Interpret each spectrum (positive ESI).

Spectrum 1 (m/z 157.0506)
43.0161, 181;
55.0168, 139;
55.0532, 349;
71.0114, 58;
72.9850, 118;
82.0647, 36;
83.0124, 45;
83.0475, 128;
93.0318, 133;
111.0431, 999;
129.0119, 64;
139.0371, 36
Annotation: Ion C7H9O4+, likely [M+H]+ of C7H8O4; structure open. (p = 0.98). Retention time: 1.9 min.
Assigned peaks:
111.0431 C6H7O2+
93.0318 C6H5O+
83.0124 C4H3O2+
71.0114 C3H3O2+
55.0532 C4H7+
55.0168 C3H3O+
Chance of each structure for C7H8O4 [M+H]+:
2,5-bis(hydroxymethyl)pyran-4-one, O=c1cc(CO)occ1CO (0.08)
3-hydroxy-2-(hydroxymethyl)-6-methylpyran-4-one, Cc1cc(=O)c(O)c(CO)o1 (0.04)
3-hydroxy-6-(hydroxymethyl)-2-methylpyran-4-one, Cc1oc(CO)cc(=O)c1O (0.04)
other (0.84)

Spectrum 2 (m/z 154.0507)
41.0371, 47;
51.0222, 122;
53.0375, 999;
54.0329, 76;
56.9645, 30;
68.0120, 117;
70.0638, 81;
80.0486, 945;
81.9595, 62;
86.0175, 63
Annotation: Composition C7H8NO3+; not identified further. (p = 0.99). Retention time: 1.9 min.
Assigned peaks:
80.0486 C5H6N+
70.0638 C4H8N+
68.0120 C3H2NO+
54.0329 C3H4N+
53.0375 C4H5+
51.0222 C4H3+

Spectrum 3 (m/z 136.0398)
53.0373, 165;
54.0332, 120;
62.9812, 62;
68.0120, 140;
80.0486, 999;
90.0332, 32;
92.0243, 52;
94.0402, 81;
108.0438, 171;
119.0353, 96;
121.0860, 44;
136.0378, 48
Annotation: Composition C7H6NO2+; not identified further. (p = 1.00). Retention time: 1.9 min.
Assigned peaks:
136.0378 precursor
108.0438 C6H6NO+
80.0486 C5H6N+
68.0120 C3H2NO+
54.0332 C3H4N+
53.0373 C4H5+

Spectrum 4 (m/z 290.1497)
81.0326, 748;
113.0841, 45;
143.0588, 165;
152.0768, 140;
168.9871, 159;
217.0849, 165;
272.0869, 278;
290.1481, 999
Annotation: Unknown. Retention time: 1.9 min.

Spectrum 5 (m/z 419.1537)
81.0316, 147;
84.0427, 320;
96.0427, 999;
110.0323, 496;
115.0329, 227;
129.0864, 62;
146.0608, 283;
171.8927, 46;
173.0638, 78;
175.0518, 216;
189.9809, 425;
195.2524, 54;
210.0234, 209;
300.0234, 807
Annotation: Unknown. Retention time: 2.0 min.

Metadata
Organism: Aspergillus parvulus
Mass spectrometer: 6545 Q-TOF LC/MS
Study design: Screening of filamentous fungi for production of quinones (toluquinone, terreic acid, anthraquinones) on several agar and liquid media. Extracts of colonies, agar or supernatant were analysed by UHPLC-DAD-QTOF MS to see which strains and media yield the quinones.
Strain: IBT 22039
Setting: agar plate screening
Medium: malt extract autolysate agar (Oxoid)
Data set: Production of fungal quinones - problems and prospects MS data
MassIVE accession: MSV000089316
